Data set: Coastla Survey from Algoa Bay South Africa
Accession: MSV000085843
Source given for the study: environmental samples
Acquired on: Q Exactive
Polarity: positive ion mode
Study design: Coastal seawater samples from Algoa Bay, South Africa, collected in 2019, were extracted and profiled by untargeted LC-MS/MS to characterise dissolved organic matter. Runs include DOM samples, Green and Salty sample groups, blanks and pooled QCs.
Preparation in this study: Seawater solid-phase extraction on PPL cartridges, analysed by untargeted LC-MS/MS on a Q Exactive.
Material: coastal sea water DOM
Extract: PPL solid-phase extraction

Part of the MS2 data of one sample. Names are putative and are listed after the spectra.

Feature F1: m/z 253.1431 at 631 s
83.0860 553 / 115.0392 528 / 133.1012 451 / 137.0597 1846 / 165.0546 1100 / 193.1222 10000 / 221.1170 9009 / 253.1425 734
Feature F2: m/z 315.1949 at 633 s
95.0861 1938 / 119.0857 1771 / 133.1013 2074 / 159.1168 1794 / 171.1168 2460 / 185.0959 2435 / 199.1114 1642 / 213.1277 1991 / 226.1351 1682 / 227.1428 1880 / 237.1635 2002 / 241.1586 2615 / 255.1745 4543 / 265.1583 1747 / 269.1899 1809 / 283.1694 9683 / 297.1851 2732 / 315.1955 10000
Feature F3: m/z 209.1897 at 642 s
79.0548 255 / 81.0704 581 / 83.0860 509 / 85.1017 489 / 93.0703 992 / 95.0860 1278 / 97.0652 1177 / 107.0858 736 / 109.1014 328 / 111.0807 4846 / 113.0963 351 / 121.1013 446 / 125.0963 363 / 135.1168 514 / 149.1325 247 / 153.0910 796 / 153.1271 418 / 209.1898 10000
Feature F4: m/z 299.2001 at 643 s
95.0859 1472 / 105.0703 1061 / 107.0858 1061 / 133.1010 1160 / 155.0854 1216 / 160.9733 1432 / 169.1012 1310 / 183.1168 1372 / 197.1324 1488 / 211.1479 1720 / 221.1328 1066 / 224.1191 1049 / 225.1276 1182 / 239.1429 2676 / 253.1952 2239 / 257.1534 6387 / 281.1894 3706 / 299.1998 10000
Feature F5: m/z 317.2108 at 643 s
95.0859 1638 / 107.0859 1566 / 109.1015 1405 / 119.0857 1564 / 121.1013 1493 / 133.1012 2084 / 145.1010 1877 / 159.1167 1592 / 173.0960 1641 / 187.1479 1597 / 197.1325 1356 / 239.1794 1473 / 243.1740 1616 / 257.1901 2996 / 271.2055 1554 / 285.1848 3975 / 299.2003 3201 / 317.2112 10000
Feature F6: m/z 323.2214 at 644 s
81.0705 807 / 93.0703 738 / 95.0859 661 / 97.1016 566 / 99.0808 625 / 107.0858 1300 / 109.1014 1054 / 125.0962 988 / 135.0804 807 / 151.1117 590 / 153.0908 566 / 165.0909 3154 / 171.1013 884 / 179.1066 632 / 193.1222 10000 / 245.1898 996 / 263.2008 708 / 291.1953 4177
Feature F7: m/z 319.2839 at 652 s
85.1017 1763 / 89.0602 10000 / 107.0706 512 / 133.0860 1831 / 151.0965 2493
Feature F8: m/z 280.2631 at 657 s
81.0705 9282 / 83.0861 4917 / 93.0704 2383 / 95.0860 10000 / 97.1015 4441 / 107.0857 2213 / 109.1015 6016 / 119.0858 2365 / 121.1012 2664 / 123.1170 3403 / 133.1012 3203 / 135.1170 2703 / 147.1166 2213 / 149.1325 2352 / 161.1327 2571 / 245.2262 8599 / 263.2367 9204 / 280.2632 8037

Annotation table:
F1 (253.1431): C14H21O4+; most likely C14H20O4 as [M+H]+. No structure assigned. Confidence 0.97.
Chance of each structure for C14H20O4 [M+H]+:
- COC(=O)CCC(=O)C1=C(C)C(=O)CCC1(C)C (in silico), p=9%
- COC(=O)C1(C)CC2C(=O)CC1(C)C(=O)C2(C)C, p=7%
- none of these, p=84%
F2 (315.1949): Ion formula C20H27O3+; adduct and structure open.
F3 (209.1897): Ion formula C14H25O+; adduct and structure open.
F4 (299.2001): Ion formula C20H27O2+; adduct and structure open. May be an in-source fragment of F5.
F5 (317.2108): Ion formula C20H29O3+; adduct and structure open.
F6 (323.2214): C19H31O4+; most likely C19H30O4 as [M+H]+. No structure assigned.
F7 (319.2839): Level 3: C18H38O4 | [M+H]+ | Triethylene Glycol Monododecyl Ether or isomer | CCCCCCCCCCCCOCCOCCOCCO Chain isomers are possible.
F8 (280.2631): Ion formula C18H34NO+; adduct and structure open. Confidence 0.99.
